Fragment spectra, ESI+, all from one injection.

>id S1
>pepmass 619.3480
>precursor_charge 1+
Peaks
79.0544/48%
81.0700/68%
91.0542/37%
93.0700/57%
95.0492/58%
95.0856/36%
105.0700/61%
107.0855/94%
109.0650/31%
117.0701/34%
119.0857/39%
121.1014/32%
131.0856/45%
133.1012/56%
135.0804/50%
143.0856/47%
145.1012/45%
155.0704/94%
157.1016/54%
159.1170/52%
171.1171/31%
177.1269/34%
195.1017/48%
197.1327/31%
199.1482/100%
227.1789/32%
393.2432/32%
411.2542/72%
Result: Composition C34H51O10+; not identified further. Estimated probability 0.98. Retention 8.7 min.
Annotated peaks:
m/z 79.0544 C6H7+
m/z 81.0700 C6H9+
m/z 91.0542 C7H7+
m/z 93.0700 C7H9+
m/z 95.0492 C6H7O+
m/z 95.0856 C7H11+
m/z 105.0700 C8H9+
m/z 107.0855 C8H11+
m/z 109.0650 C7H9O+
m/z 117.0701 C9H9+
m/z 119.0857 C9H11+
m/z 121.1014 C9H13+
m/z 131.0856 C10H11+
m/z 133.1012 C10H13+
m/z 135.0804 C9H11O+
m/z 143.0856 C11H11+
m/z 145.1012 C11H13+
m/z 155.0704 C8H11O3+
m/z 157.1016 C12H13+
m/z 159.1170 C12H15+
m/z 171.1171 C13H15+
m/z 177.1269 C12H17O+
m/z 195.1017 C11H15O3+
m/z 197.1327 C15H17+
m/z 199.1482 C15H19+
m/z 227.1789 C17H23+
m/z 393.2432 C26H33O3+
m/z 411.2542 C26H35O4+

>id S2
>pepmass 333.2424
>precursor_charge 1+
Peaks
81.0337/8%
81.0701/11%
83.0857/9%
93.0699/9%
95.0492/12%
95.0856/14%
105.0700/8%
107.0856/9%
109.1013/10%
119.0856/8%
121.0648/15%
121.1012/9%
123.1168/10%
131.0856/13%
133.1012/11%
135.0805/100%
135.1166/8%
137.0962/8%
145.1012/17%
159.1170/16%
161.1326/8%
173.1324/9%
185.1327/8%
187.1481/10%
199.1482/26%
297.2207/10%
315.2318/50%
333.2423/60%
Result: Level 3: related to the [M+H]+ ion of 5-(1,2,4a,5-tetramethyl-7-oxo-3,4,8,8a-tetrahydro-2H-naphthalen-1-yl)-3-methylpentanoic acid, CC1=CC(=O)CC2C1(C)CCC(C)C2(C)CCC(C)CC(=O)O, with +C (+12.0000 Da). (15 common, 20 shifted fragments) Ion C21H33O3+, neutral C21H32O3. The link is tentative. Retention 8.8 min.
Annotated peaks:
m/z 81.0701 C6H9+
m/z 83.0857 C6H11+
m/z 93.0699 C7H9+
m/z 95.0492 C6H7O+
m/z 95.0856 C7H11+
m/z 105.0700 C8H9+
m/z 107.0856 C8H11+
m/z 109.1013 C8H13+
m/z 119.0856 C9H11+
m/z 121.0648 C8H9O+
m/z 121.1012 C9H13+
m/z 123.1168 C9H15+
m/z 131.0856 C10H11+
m/z 133.1012 C10H13+
m/z 135.0805 C9H11O+
m/z 135.1166 C10H15+
m/z 137.0962 C9H13O+
m/z 145.1012 C11H13+
m/z 159.1170 C12H15+
m/z 161.1326 C12H17+
m/z 173.1324 C13H17+
m/z 185.1327 C14H17+
m/z 187.1481 C14H19+
m/z 199.1482 C15H19+
m/z 297.2207 C21H29O+ (2 H2O lost)
m/z 315.2318 C21H31O2+ (H2O lost)
m/z 333.2423 C21H33O3+ (precursor)

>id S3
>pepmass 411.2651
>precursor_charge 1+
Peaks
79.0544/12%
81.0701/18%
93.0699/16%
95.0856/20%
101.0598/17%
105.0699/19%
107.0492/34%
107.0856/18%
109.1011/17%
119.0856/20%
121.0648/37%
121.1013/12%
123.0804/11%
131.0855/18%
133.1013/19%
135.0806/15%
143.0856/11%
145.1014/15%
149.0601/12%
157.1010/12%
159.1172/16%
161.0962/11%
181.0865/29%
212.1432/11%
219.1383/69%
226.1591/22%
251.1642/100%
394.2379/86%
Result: Tentative composition C25H35N2O3+. Estimated probability 0.72. Retention 8.9 min.
Annotated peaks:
m/z 79.0544 C6H7+
m/z 81.0701 C6H9+
m/z 93.0699 C7H9+
m/z 95.0856 C7H11+
m/z 101.0598 C5H9O2+
m/z 105.0699 C8H9+
m/z 107.0492 C7H7O+
m/z 107.0856 C8H11+
m/z 109.1011 C8H13+
m/z 119.0856 C9H11+
m/z 121.0648 C8H9O+
m/z 121.1013 C9H13+
m/z 123.0804 C8H11O+
m/z 131.0855 C10H11+
m/z 133.1013 C10H13+
m/z 135.0806 C9H11O+
m/z 143.0856 C11H11+
m/z 145.1014 C11H13+
m/z 149.0601 C9H9O2+
m/z 157.1010 C12H13+
m/z 159.1172 C12H15+
m/z 161.0962 C11H13O+
m/z 181.0865 C10H13O3+
m/z 212.1432 C15H18N+
m/z 219.1383 C14H19O2+
m/z 226.1591 C16H20N+
m/z 251.1642 C15H23O3+
m/z 394.2379 C25H32NO3+ (NH3 lost)

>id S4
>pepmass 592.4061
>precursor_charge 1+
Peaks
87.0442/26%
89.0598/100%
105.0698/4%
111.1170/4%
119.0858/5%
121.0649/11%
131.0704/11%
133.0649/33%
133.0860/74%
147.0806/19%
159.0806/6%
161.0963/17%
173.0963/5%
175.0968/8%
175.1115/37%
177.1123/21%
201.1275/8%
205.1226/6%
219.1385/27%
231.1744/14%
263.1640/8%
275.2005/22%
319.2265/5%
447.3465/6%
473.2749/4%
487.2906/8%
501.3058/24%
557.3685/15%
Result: Likely formula C30H54O10 ([M+NH4]+, ion C30H58NO10+). Estimated probability 0.97. Retention 8.9 min.
Annotated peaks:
m/z 87.0442 C4H7O2+
m/z 89.0598 C4H9O2+
m/z 105.0698 C8H9+
m/z 111.1170 C8H15+
m/z 119.0858 C9H11+
m/z 121.0649 C8H9O+
m/z 131.0704 C6H11O3+
m/z 133.0649 C9H9O+
m/z 133.0860 C6H13O3+
m/z 147.0806 C10H11O+
m/z 159.0806 C11H11O+
m/z 161.0963 C11H13O+
m/z 173.0963 C12H13O+
m/z 175.0968 C8H15O4+
m/z 175.1115 C12H15O+
m/z 177.1123 C8H17O4+
m/z 201.1275 C14H17O+
m/z 205.1226 C13H17O2+
m/z 219.1385 C14H19O2+
m/z 231.1744 C16H23O+
m/z 263.1640 C16H23O3+
m/z 275.2005 C18H27O2+
m/z 319.2265 C20H31O3+
m/z 447.3465 C28H47O4+
m/z 557.3685 C30H53O9+ (H2O + NH3 lost)

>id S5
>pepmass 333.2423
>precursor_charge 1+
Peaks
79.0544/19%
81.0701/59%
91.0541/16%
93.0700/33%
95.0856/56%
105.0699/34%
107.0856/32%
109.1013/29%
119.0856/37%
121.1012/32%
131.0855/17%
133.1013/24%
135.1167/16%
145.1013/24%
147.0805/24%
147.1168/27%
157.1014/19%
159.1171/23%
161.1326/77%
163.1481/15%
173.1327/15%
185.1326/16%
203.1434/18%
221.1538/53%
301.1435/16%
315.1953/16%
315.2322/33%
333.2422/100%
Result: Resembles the [M+H-H2O]+ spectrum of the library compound (CC(C=O)=CCCC(C)C1CCC(C)C12CC=C(C)C(O)C2, m/z 287.2369); the precursor differs by +CH2O2. (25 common, 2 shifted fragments) That gives C21H33O3+. The formula is firmer than the structure. Retention 9.2 min.
Annotated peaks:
m/z 79.0544 C6H7+
m/z 81.0701 C6H9+
m/z 91.0541 C7H7+
m/z 93.0700 C7H9+
m/z 95.0856 C7H11+
m/z 105.0699 C8H9+
m/z 107.0856 C8H11+
m/z 109.1013 C8H13+
m/z 119.0856 C9H11+
m/z 121.1012 C9H13+
m/z 131.0855 C10H11+
m/z 133.1013 C10H13+
m/z 135.1167 C10H15+
m/z 145.1013 C11H13+
m/z 147.1168 C11H15+
m/z 157.1014 C12H13+
m/z 159.1171 C12H15+
m/z 161.1326 C12H17+
m/z 163.1481 C12H19+
m/z 173.1327 C13H17+
m/z 185.1326 C14H17+
m/z 221.1538 C14H21O2+
m/z 315.2322 C21H31O2+ (H2O lost)
m/z 333.2422 C21H33O3+ (precursor)

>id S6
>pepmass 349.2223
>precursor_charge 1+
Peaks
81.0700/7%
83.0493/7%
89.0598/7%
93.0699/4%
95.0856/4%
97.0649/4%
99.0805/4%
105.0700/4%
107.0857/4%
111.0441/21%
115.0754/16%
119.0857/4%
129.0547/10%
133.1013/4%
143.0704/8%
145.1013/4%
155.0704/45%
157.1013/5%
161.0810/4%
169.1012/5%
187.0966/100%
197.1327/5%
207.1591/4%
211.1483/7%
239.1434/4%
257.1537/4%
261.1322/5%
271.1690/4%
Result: Likely formula C17H32O7 ([M+H]+, ion C17H33O7+). Estimated probability 0.98. Retention 9.3 min.
Annotated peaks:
m/z 81.0700 C6H9+
m/z 83.0493 C5H7O+
m/z 89.0598 C4H9O2+
m/z 95.0856 C7H11+
m/z 97.0649 C6H9O+
m/z 99.0805 C6H11O+
m/z 105.0700 C8H9+
m/z 107.0857 C8H11+
m/z 111.0441 C6H7O2+
m/z 115.0754 C6H11O2+
m/z 119.0857 C9H11+
m/z 129.0547 C6H9O3+
m/z 133.1013 C10H13+
m/z 143.0704 C7H11O3+
m/z 155.0704 C8H11O3+
m/z 157.1013 C12H13+
m/z 161.0810 C7H13O4+
m/z 169.1012 C13H13+
m/z 187.0966 C9H15O4+
m/z 207.1591 C10H23O4+

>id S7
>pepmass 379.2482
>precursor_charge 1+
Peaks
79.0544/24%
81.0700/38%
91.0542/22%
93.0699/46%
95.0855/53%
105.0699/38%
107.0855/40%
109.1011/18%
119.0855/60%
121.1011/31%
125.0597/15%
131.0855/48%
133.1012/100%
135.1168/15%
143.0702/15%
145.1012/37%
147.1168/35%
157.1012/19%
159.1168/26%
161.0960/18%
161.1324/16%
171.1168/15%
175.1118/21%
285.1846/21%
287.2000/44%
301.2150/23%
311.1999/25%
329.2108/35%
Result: Likely formula C22H34O5 ([M+H]+, ion C22H35O5+). Estimated probability 0.98. Retention 9.4 min.
Annotated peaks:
m/z 79.0544 C6H7+
m/z 81.0700 C6H9+
m/z 91.0542 C7H7+
m/z 93.0699 C7H9+
m/z 95.0855 C7H11+
m/z 105.0699 C8H9+
m/z 107.0855 C8H11+
m/z 109.1011 C8H13+
m/z 119.0855 C9H11+
m/z 121.1011 C9H13+
m/z 125.0597 C7H9O2+
m/z 131.0855 C10H11+
m/z 133.1012 C10H13+
m/z 135.1168 C10H15+
m/z 143.0702 C7H11O3+
m/z 145.1012 C11H13+
m/z 147.1168 C11H15+
m/z 157.1012 C12H13+
m/z 159.1168 C12H15+
m/z 161.0960 C11H13O+
m/z 161.1324 C12H17+
m/z 171.1168 C13H15+
m/z 175.1118 C12H15O+
m/z 285.1846 C19H25O2+ (C3H10O3 lost)
m/z 287.2000 C19H27O2+ (C3H8O3 lost)
m/z 311.1999 C21H27O2+ (CH8O3 lost)
m/z 329.2108 C21H29O3+ (CH6O2 lost)

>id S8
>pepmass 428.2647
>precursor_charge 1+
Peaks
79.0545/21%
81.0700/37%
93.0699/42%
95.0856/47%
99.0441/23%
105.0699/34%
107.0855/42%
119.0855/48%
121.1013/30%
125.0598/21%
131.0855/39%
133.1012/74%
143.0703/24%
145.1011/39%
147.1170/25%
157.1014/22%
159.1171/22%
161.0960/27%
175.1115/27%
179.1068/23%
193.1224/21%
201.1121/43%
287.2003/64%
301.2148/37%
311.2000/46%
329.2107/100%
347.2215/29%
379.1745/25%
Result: Likely formula C22H34O7 ([M+NH4]+, ion C22H38NO7+). Estimated probability 0.95. Retention 9.4 min.
Annotated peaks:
m/z 79.0545 C6H7+
m/z 81.0700 C6H9+
m/z 93.0699 C7H9+
m/z 95.0856 C7H11+
m/z 99.0441 C5H7O2+
m/z 105.0699 C8H9+
m/z 107.0855 C8H11+
m/z 119.0855 C9H11+
m/z 121.1013 C9H13+
m/z 125.0598 C7H9O2+
m/z 131.0855 C10H11+
m/z 133.1012 C10H13+
m/z 143.0703 C7H11O3+
m/z 145.1011 C11H13+
m/z 147.1170 C11H15+
m/z 157.1014 C12H13+
m/z 159.1171 C12H15+
m/z 161.0960 C11H13O+
m/z 175.1115 C12H15O+
m/z 179.1068 C11H15O2+
m/z 193.1224 C12H17O2+
m/z 201.1121 C10H17O4+
m/z 287.2003 C19H27O2+
m/z 311.2000 C21H27O2+
m/z 329.2107 C21H29O3+ (CH9NO4 lost)
m/z 347.2215 C21H31O4+ (CH7NO3 lost)

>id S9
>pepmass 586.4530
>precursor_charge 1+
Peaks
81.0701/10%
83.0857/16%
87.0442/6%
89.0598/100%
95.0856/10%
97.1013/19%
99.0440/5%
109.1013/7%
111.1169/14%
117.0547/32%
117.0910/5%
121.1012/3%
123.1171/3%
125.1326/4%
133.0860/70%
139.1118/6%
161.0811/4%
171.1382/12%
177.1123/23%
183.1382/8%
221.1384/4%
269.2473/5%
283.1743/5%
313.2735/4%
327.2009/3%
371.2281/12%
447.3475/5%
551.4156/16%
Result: Likely formula C29H60O10 ([M+NH4]+, ion C29H64NO10+). Estimated probability 0.92. Retention 9.5 min.
Annotated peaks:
m/z 81.0701 C6H9+
m/z 83.0857 C6H11+
m/z 87.0442 C4H7O2+
m/z 89.0598 C4H9O2+
m/z 95.0856 C7H11+
m/z 97.1013 C7H13+
m/z 99.0440 C5H7O2+
m/z 109.1013 C8H13+
m/z 111.1169 C8H15+
m/z 117.0547 C5H9O3+
m/z 117.0910 C6H13O2+
m/z 125.1326 C9H17+
m/z 133.0860 C6H13O3+
m/z 139.1118 C9H15O+
m/z 171.1382 C10H19O2+
m/z 177.1123 C8H17O4+
m/z 183.1382 C11H19O2+
m/z 221.1384 C10H21O5+
m/z 269.2473 C17H33O2+
m/z 283.1743 C12H27O7+
m/z 313.2735 C19H37O3+
m/z 371.2281 C16H35O9+
m/z 551.4156 C29H59O9+ (H2O + NH3 lost)

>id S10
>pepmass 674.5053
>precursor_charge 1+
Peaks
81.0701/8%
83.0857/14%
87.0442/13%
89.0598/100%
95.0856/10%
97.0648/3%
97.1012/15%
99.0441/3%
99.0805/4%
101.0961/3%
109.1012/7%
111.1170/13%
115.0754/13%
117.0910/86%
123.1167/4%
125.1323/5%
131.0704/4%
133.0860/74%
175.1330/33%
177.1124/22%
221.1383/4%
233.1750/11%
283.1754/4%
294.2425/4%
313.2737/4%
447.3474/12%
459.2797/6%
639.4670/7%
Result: Likely formula C33H68O12 ([M+NH4]+, ion C33H72NO12+). Likely class: Organooxygen compounds. Estimated probability 0.95. Retention 9.6 min.
Annotated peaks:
m/z 81.0701 C6H9+
m/z 83.0857 C6H11+
m/z 87.0442 C4H7O2+
m/z 89.0598 C4H9O2+
m/z 95.0856 C7H11+
m/z 97.1012 C7H13+
m/z 99.0805 C6H11O+
m/z 109.1012 C8H13+
m/z 111.1170 C8H15+
m/z 115.0754 C6H11O2+
m/z 117.0910 C6H13O2+
m/z 123.1167 C9H15+
m/z 125.1323 C9H17+
m/z 131.0704 C6H11O3+
m/z 133.0860 C6H13O3+
m/z 175.1330 C9H19O3+
m/z 177.1124 C8H17O4+
m/z 221.1383 C10H21O5+
m/z 233.1750 C12H25O4+
m/z 459.2797 C20H43O11+
m/z 639.4670 C33H67O11+ (H2O + NH3 lost)
Possible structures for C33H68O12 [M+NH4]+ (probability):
CCCCCCCCOCC(C)OCC(C)OCC(C)OCCOCCOCCOCCOCCOCCOCCOCCO (in silico): 15%
not listed: 85%

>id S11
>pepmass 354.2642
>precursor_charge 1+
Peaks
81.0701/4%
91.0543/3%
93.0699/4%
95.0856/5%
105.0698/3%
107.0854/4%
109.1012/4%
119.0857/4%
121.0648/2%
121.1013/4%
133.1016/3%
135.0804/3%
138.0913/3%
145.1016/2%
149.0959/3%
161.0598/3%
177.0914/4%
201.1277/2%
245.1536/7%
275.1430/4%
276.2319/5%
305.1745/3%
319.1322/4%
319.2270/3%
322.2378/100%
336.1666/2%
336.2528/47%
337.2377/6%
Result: Composition C20H36NO4+; not identified further. Estimated probability 1.00. Retention 9.7 min.
Annotated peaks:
m/z 95.0856 C7H11+
m/z 107.0854 C8H11+
m/z 177.0914 C11H13O2+
m/z 276.2319 C18H30NO+ (C2H6O3 lost)
m/z 322.2378 C19H32NO3+ (CH4O lost)
m/z 336.2528 C20H34NO3+ (H2O lost)
m/z 337.2377 C20H33O4+ (NH3 lost)

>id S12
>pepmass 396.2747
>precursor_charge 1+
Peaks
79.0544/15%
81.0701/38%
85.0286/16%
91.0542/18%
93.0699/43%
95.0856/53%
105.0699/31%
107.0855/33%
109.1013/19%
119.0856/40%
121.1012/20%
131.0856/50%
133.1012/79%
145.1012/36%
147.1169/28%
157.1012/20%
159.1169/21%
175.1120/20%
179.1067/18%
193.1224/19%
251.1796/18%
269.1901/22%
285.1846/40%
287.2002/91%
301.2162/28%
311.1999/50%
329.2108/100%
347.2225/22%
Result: Composition C22H38NO5+; not identified further. Estimated probability 1.00. Retention 9.7 min.
Annotated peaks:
m/z 79.0544 C6H7+
m/z 81.0701 C6H9+
m/z 85.0286 C4H5O2+
m/z 91.0542 C7H7+
m/z 93.0699 C7H9+
m/z 95.0856 C7H11+
m/z 105.0699 C8H9+
m/z 107.0855 C8H11+
m/z 109.1013 C8H13+
m/z 119.0856 C9H11+
m/z 121.1012 C9H13+
m/z 131.0856 C10H11+
m/z 133.1012 C10H13+
m/z 145.1012 C11H13+
m/z 147.1169 C11H15+
m/z 157.1012 C12H13+
m/z 159.1169 C12H15+
m/z 175.1120 C12H15O+
m/z 179.1067 C11H15O2+
m/z 193.1224 C12H17O2+
m/z 251.1796 C19H23+
m/z 269.1901 C19H25O+
m/z 285.1846 C19H25O2+
m/z 287.2002 C19H27O2+
m/z 301.2162 C20H29O2+ (C2H9NO3 lost)
m/z 311.1999 C21H27O2+ (CH11NO3 lost)
m/z 329.2108 C21H29O3+ (CH9NO2 lost)
m/z 347.2225 C21H31O4+ (CH7NO lost)

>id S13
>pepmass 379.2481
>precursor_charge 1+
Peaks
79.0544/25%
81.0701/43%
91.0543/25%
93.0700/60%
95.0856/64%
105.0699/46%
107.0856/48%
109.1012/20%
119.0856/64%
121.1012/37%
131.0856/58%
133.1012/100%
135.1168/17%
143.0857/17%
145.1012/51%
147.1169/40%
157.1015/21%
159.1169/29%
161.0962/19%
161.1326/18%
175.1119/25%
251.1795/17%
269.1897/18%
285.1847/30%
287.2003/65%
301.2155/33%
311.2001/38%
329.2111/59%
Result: Likely formula C22H34O5 ([M+H]+, ion C22H35O5+). Estimated probability 0.98. Retention 9.9 min.
Annotated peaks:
m/z 79.0544 C6H7+
m/z 81.0701 C6H9+
m/z 91.0543 C7H7+
m/z 93.0700 C7H9+
m/z 95.0856 C7H11+
m/z 105.0699 C8H9+
m/z 107.0856 C8H11+
m/z 109.1012 C8H13+
m/z 119.0856 C9H11+
m/z 121.1012 C9H13+
m/z 131.0856 C10H11+
m/z 133.1012 C10H13+
m/z 135.1168 C10H15+
m/z 143.0857 C11H11+
m/z 145.1012 C11H13+
m/z 147.1169 C11H15+
m/z 157.1015 C12H13+
m/z 159.1169 C12H15+
m/z 161.0962 C11H13O+
m/z 161.1326 C12H17+
m/z 175.1119 C12H15O+
m/z 251.1795 C19H23+
m/z 269.1897 C19H25O+
m/z 285.1847 C19H25O2+ (C3H10O3 lost)
m/z 287.2003 C19H27O2+ (C3H8O3 lost)
m/z 301.2155 C20H29O2+ (C2H6O3 lost)
m/z 311.2001 C21H27O2+ (CH8O3 lost)
m/z 329.2111 C21H29O3+ (CH6O2 lost)

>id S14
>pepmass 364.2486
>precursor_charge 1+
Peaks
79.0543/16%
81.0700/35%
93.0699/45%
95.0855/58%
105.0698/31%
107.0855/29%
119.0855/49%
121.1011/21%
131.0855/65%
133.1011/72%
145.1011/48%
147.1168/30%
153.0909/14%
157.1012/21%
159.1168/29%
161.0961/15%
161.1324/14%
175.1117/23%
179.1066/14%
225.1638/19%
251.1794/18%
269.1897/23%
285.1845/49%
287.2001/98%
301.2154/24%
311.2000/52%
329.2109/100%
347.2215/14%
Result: Likely formula C21H30O4 ([M+NH4]+, ion C21H34NO4+). Estimated probability 0.97. Retention 10.0 min.
Annotated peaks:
m/z 79.0543 C6H7+
m/z 81.0700 C6H9+
m/z 93.0699 C7H9+
m/z 95.0855 C7H11+
m/z 105.0698 C8H9+
m/z 107.0855 C8H11+
m/z 119.0855 C9H11+
m/z 121.1011 C9H13+
m/z 131.0855 C10H11+
m/z 133.1011 C10H13+
m/z 145.1011 C11H13+
m/z 147.1168 C11H15+
m/z 153.0909 C9H13O2+
m/z 157.1012 C12H13+
m/z 159.1168 C12H15+
m/z 161.0961 C11H13O+
m/z 161.1324 C12H17+
m/z 175.1117 C12H15O+
m/z 179.1066 C11H15O2+
m/z 251.1794 C19H23+
m/z 269.1897 C19H25O+ (C2H9NO3 lost)
m/z 285.1845 C19H25O2+ (C2H9NO2 lost)
m/z 287.2001 C19H27O2+ (C2H7NO2 lost)
m/z 301.2154 C20H29O2+ (CH5NO2 lost)
m/z 311.2000 C21H27O2+ (2 H2O + NH3 lost)
m/z 329.2109 C21H29O3+ (H2O + NH3 lost)
m/z 347.2215 C21H31O4+ (NH3 lost)

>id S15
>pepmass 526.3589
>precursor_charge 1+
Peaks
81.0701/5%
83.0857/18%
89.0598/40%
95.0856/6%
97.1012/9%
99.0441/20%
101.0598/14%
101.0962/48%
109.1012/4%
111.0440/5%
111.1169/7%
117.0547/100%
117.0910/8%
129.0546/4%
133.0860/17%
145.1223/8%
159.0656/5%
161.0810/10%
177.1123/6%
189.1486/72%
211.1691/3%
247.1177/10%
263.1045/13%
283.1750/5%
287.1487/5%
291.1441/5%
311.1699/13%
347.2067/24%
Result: Likely formula C25H48O10 ([M+NH4]+, ion C25H52NO10+). Estimated probability 0.96. Retention 10.1 min.
Annotated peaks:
m/z 81.0701 C6H9+
m/z 83.0857 C6H11+
m/z 89.0598 C4H9O2+
m/z 95.0856 C7H11+
m/z 97.1012 C7H13+
m/z 99.0441 C5H7O2+
m/z 101.0598 C5H9O2+
m/z 101.0962 C6H13O+
m/z 109.1012 C8H13+
m/z 111.0440 C6H7O2+
m/z 111.1169 C8H15+
m/z 117.0547 C5H9O3+
m/z 117.0910 C6H13O2+
m/z 133.0860 C6H13O3+
m/z 145.1223 C8H17O2+
m/z 159.0656 C7H11O4+
m/z 161.0810 C7H13O4+
m/z 177.1123 C8H17O4+
m/z 189.1486 C10H21O3+
m/z 247.1177 C11H19O6+
m/z 283.1750 C12H27O7+
m/z 287.1487 C14H23O6+
m/z 311.1699 C13H27O8+
Possible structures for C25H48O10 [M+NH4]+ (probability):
bis[2-[2-(2-butoxyethoxy)ethoxy]ethyl] pentanedioate, CCCCOCCOCCOCCOC(=O)CCCC(=O)OCCOCCOCCOCCCC: 18%
not listed: 82%

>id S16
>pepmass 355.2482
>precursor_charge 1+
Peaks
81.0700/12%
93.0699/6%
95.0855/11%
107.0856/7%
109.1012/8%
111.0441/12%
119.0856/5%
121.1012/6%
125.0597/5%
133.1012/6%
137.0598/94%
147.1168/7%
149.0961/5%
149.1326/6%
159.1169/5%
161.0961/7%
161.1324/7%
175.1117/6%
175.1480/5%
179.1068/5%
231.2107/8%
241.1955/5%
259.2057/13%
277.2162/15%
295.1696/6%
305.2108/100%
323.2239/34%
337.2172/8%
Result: Likely formula C20H34O5 ([M+H]+, ion C20H35O5+). Estimated probability 0.94. Retention 10.5 min.
Annotated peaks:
m/z 81.0700 C6H9+
m/z 93.0699 C7H9+
m/z 95.0855 C7H11+
m/z 107.0856 C8H11+
m/z 109.1012 C8H13+
m/z 111.0441 C6H7O2+
m/z 119.0856 C9H11+
m/z 121.1012 C9H13+
m/z 125.0597 C7H9O2+
m/z 133.1012 C10H13+
m/z 137.0598 C8H9O2+
m/z 147.1168 C11H15+
m/z 149.0961 C10H13O+
m/z 149.1326 C11H17+
m/z 159.1169 C12H15+
m/z 161.0961 C11H13O+
m/z 161.1324 C12H17+
m/z 175.1117 C12H15O+
m/z 175.1480 C13H19+
m/z 179.1068 C11H15O2+
m/z 231.2107 C17H27+
m/z 241.1955 C18H25+
m/z 259.2057 C18H27O+ (C2H8O4 lost)
m/z 277.2162 C18H29O2+ (C2H6O3 lost)
m/z 305.2108 C19H29O3+ (CH6O2 lost)

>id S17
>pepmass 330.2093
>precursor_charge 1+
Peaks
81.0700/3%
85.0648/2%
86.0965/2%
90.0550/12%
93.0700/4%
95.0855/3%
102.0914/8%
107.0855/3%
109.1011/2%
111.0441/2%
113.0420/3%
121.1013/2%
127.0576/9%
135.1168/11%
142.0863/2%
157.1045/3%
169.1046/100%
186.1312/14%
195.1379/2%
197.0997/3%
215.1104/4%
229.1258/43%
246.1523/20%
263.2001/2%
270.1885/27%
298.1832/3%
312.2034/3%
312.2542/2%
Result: Likely formula C17H31NO3S ([M+H]+, ion C17H32NO3S+). Estimated probability 0.93. Retention 10.5 min.
Annotated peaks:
m/z 90.0550 C3H8NO2+
m/z 93.0700 C7H9+
m/z 102.0914 C5H12NO+
m/z 127.0576 C7H11S+
m/z 135.1168 C10H15+
m/z 169.1046 C10H17S+
m/z 186.1312 C10H20NS+
m/z 215.1104 C11H19O2S+
m/z 229.1258 C12H21O2S+
m/z 246.1523 C12H24NO2S+ (C5H8O lost)
m/z 270.1885 C15H28NOS+ (C2H4O2 lost)

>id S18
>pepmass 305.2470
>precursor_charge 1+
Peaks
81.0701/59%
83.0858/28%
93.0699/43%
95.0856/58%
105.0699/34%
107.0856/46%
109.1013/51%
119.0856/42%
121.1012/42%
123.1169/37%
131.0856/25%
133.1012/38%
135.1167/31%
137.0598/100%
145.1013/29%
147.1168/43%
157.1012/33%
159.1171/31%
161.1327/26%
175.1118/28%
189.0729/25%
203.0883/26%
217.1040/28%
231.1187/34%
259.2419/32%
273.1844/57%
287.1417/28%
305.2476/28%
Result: Composition C20H33O2+; not identified further. Estimated probability 1.00. Retention 10.5 min.
Annotated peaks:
m/z 81.0701 C6H9+
m/z 83.0858 C6H11+
m/z 93.0699 C7H9+
m/z 95.0856 C7H11+
m/z 105.0699 C8H9+
m/z 107.0856 C8H11+
m/z 109.1013 C8H13+
m/z 119.0856 C9H11+
m/z 121.1012 C9H13+
m/z 123.1169 C9H15+
m/z 131.0856 C10H11+
m/z 133.1012 C10H13+
m/z 135.1167 C10H15+
m/z 137.0598 C8H9O2+
m/z 145.1013 C11H13+
m/z 147.1168 C11H15+
m/z 157.1012 C12H13+
m/z 159.1171 C12H15+
m/z 161.1327 C12H17+
m/z 175.1118 C12H15O+
m/z 259.2419 C19H31+ (CH2O2 lost)
m/z 305.2476 C20H33O2+ (precursor)

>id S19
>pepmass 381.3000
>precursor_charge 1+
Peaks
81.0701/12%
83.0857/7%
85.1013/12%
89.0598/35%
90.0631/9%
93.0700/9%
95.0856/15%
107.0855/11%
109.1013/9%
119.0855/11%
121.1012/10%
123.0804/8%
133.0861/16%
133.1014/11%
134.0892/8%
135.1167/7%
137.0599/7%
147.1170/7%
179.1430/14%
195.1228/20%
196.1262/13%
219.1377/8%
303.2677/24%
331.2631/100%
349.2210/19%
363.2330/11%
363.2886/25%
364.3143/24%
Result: Likely formula C23H40O4 ([M+H]+, ion C23H41O4+). Estimated probability 0.91. Retention 10.7 min.
Annotated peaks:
m/z 81.0701 C6H9+
m/z 83.0857 C6H11+
m/z 85.1013 C6H13+
m/z 93.0700 C7H9+
m/z 95.0856 C7H11+
m/z 107.0855 C8H11+
m/z 109.1013 C8H13+
m/z 119.0855 C9H11+
m/z 121.1012 C9H13+
m/z 123.0804 C8H11O+
m/z 133.1014 C10H13+
m/z 135.1167 C10H15+
m/z 137.0599 C8H9O2+
m/z 147.1170 C11H15+
m/z 179.1430 C12H19O+
m/z 303.2677 C21H35O+ (C2H6O3 lost)
m/z 331.2631 C22H35O2+ (CH6O2 lost)
m/z 363.2886 C23H39O3+ (H2O lost)

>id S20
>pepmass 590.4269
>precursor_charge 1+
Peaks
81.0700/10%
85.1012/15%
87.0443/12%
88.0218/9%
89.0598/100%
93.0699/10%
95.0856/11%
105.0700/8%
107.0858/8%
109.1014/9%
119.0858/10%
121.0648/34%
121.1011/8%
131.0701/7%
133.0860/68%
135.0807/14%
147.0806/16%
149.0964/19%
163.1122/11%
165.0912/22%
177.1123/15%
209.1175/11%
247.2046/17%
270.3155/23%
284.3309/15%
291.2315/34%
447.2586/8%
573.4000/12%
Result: Composition C31H60NO9+; not identified further. Likely class: Phenol ethers. Estimated probability 1.00. Retention 10.7 min.
Annotated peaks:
m/z 81.0700 C6H9+
m/z 85.1012 C6H13+
m/z 87.0443 C4H7O2+
m/z 93.0699 C7H9+
m/z 95.0856 C7H11+
m/z 105.0700 C8H9+
m/z 107.0858 C8H11+
m/z 109.1014 C8H13+
m/z 119.0858 C9H11+
m/z 121.0648 C8H9O+
m/z 121.1011 C9H13+
m/z 131.0701 C6H11O3+
m/z 135.0807 C9H11O+
m/z 147.0806 C10H11O+
m/z 149.0964 C10H13O+
m/z 163.1122 C11H15O+
m/z 165.0912 C10H13O2+
m/z 209.1175 C12H17O3+
m/z 270.3155 C18H40N+
m/z 284.3309 C19H42N+
m/z 291.2315 C19H31O2+
m/z 447.2586 C22H39O9+
m/z 573.4000 C31H57O9+ (NH3 lost)

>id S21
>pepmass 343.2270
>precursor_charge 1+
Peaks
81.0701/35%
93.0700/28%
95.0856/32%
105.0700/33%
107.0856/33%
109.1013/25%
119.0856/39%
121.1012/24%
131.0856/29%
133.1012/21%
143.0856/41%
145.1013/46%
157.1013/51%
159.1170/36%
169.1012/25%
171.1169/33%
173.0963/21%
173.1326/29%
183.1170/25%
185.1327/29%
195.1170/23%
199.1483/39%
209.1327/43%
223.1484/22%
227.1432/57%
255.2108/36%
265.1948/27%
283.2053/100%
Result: Composition C22H31O3+; not identified further. Estimated probability 1.00. Retention 10.8 min.
Annotated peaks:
m/z 81.0701 C6H9+
m/z 93.0700 C7H9+
m/z 95.0856 C7H11+
m/z 105.0700 C8H9+
m/z 107.0856 C8H11+
m/z 109.1013 C8H13+
m/z 119.0856 C9H11+
m/z 121.1012 C9H13+
m/z 131.0856 C10H11+
m/z 133.1012 C10H13+
m/z 143.0856 C11H11+
m/z 145.1013 C11H13+
m/z 157.1013 C12H13+
m/z 159.1170 C12H15+
m/z 169.1012 C13H13+
m/z 171.1169 C13H15+
m/z 173.0963 C12H13O+
m/z 173.1326 C13H17+
m/z 183.1170 C14H15+
m/z 185.1327 C14H17+
m/z 195.1170 C15H15+
m/z 199.1483 C15H19+
m/z 209.1327 C16H17+
m/z 223.1484 C17H19+
m/z 227.1432 C16H19O+
m/z 255.2108 C19H27+ (C3H4O3 lost)
m/z 265.1948 C20H25+ (C2H6O3 lost)
m/z 283.2053 C20H27O+ (C2H4O2 lost)

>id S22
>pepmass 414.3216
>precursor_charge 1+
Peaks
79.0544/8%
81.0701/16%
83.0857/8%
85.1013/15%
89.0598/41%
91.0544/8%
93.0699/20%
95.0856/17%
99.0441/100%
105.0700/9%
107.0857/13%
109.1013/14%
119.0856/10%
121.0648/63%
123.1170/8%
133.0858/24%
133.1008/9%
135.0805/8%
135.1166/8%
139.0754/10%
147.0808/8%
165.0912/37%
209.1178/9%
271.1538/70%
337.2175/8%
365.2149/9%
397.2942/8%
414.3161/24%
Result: Composition C23H44NO5+; not identified further. Estimated probability 1.00. Retention 10.8 min.
Annotated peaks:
m/z 79.0544 C6H7+
m/z 81.0701 C6H9+
m/z 83.0857 C6H11+
m/z 85.1013 C6H13+
m/z 91.0544 C7H7+
m/z 93.0699 C7H9+
m/z 95.0856 C7H11+
m/z 99.0441 C5H7O2+
m/z 105.0700 C8H9+
m/z 107.0857 C8H11+
m/z 109.1013 C8H13+
m/z 119.0856 C9H11+
m/z 121.0648 C8H9O+
m/z 123.1170 C9H15+
m/z 133.1008 C10H13+
m/z 135.0805 C9H11O+
m/z 135.1166 C10H15+
m/z 139.0754 C8H11O2+
m/z 147.0808 C10H11O+
m/z 165.0912 C10H13O2+
m/z 209.1178 C12H17O3+
m/z 271.1538 C14H23O5+
m/z 397.2942 C23H41O5+ (NH3 lost)

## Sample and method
Source given for the study: environmental samples
Mass spectrometer: Q Exactive
Sample: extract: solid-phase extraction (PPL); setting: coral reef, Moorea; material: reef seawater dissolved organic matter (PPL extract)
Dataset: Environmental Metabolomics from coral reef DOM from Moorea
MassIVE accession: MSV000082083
